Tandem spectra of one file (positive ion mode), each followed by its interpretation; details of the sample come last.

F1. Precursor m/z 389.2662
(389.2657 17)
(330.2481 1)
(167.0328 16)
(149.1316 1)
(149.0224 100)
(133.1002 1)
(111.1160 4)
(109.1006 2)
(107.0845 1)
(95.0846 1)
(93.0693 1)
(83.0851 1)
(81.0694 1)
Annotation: The ion is C24H37O4+. tR 661 s.
Assigned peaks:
  111.1160 C8H15+
  149.0224 C8H5O3+
  167.0328 C8H7O4+
  389.2657 C24H37O4+ precursor

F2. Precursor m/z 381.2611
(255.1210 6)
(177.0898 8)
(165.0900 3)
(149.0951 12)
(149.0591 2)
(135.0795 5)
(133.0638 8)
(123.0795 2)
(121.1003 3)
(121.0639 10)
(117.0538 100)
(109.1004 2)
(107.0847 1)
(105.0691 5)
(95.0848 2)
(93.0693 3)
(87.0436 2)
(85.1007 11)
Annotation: The ion is C22H37O5+. tR 655 s.
Assigned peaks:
  85.1007 C6H13+
  105.0691 C8H9+
  117.0538 C5H9O3+
  121.0639 C8H9O+
  133.0638 C9H9O+
  135.0795 C9H11O+
  149.0951 C10H13O+
  177.0898 C11H13O2+
  255.1210 C13H19O5+

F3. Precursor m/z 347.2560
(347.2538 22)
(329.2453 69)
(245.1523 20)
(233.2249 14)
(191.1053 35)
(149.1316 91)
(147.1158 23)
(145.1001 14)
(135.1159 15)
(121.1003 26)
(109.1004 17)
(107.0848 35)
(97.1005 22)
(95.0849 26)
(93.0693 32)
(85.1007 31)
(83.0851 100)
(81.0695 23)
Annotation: The ion is C22H35O3+. tR 662 s.
Candidates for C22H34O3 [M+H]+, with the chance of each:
  Demethylincisterol A4, CCC(C=CC(C)C1CCC2C3=CC(=O)OC3(O)CCC21C)C(C)C 28%
  Demethylincisterol A5, CC(=CC(C)C1CCC2C3=CC(=O)OC3(O)CCC21C)C(C)C(C)C 5%
  not listed 67%
Assigned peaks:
  81.0695 C6H9+
  83.0851 C6H11+
  85.1007 C6H13+
  93.0693 C7H9+
  95.0849 C7H11+
  97.1005 C7H13+
  107.0848 C8H11+
  109.1004 C8H13+
  121.1003 C9H13+
  135.1159 C10H15+
  145.1001 C11H13+
  147.1158 C11H15+
  149.1316 C11H17+
  191.1053 C12H15O2+
  233.2249 C17H29+
  245.1523 C16H21O2+
  329.2453 C22H33O2+ loss of H2O
  347.2538 C22H35O3+ precursor

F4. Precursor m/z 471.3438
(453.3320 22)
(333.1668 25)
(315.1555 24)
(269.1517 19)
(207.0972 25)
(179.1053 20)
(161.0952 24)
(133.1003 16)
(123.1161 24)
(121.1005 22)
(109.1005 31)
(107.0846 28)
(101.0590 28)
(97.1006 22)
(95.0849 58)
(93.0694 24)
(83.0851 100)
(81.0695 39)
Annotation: The ion is C30H47O4+. tR 662 s.
Assigned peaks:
  81.0695 C6H9+
  83.0851 C6H11+
  93.0694 C7H9+
  95.0849 C7H11+
  97.1006 C7H13+
  101.0590 C5H9O2+
  107.0846 C8H11+
  109.1005 C8H13+
  121.1005 C9H13+
  123.1161 C9H15+
  133.1003 C10H13+
  161.0952 C11H13O+
  179.1053 C11H15O2+
  269.1517 C18H21O2+
  453.3320 C30H45O3+ loss of H2O

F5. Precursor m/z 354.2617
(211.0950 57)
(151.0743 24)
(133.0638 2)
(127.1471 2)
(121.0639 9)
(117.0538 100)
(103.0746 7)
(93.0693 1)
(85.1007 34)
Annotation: The ion is C20H36NO4+. tR 657 s.
Assigned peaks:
  85.1007 C6H13+
  103.0746 C5H11O2+
  117.0538 C5H9O3+
  121.0639 C8H9O+
  151.0743 C9H11O2+
  211.0950 C11H15O4+

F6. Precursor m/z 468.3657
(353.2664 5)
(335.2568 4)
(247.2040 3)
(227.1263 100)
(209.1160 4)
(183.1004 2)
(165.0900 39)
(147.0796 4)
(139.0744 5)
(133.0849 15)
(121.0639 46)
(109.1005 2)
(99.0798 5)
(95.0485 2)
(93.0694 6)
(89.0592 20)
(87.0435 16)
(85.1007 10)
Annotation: Ion C27H50NO5+, likely [M+NH4]+ of C27H46O5; structure open. Likely class: Benzene and substituted derivatives. tR 667 s.
Assigned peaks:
  85.1007 C6H13+
  87.0435 C4H7O2+
  93.0694 C7H9+
  99.0798 C6H11O+
  121.0639 C8H9O+
  139.0744 C8H11O2+
  165.0900 C10H13O2+
  227.1263 C12H19O4+
  335.2568 C21H35O3+
  353.2664 C21H37O4+

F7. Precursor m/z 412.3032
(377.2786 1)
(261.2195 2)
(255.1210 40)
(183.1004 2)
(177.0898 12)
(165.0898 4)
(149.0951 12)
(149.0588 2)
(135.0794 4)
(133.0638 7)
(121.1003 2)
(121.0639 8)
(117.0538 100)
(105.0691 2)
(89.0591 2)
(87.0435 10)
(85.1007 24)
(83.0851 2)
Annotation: The ion is C23H42NO5+. tR 660 s.
Assigned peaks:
  85.1007 C6H13+
  87.0435 C4H7O2+
  117.0538 C5H9O3+
  121.0639 C8H9O+
  133.0638 C9H9O+
  149.0951 C10H13O+
  177.0898 C11H13O2+
  255.1210 C13H19O5+

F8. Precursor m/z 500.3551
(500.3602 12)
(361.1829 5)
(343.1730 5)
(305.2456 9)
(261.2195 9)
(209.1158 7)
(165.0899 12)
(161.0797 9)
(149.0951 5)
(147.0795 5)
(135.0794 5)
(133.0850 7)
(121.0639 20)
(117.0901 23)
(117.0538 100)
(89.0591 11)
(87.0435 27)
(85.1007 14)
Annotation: The ion is C27H50NO7+. tR 659 s.
Assigned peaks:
  85.1007 C6H13+
  87.0435 C4H7O2+
  117.0538 C5H9O3+
  117.0901 C6H13O2+
  121.0639 C8H9O+
  135.0794 C9H11O+
  147.0795 C10H11O+
  149.0951 C10H13O+
  161.0797 C7H13O4+
  165.0899 C10H13O2+
  209.1158 C12H17O3+
  261.2195 C18H29O+
  305.2456 C20H33O2+
  343.1730 C17H27O7+
  500.3602 C27H50NO7+ precursor

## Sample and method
Source given for the study: environmental samples
Mass spectrometer: Q Exactive
Setting: BEAST 2018 mesocosm experiment
Bloom: 3
Material: sea spray aerosol
Project: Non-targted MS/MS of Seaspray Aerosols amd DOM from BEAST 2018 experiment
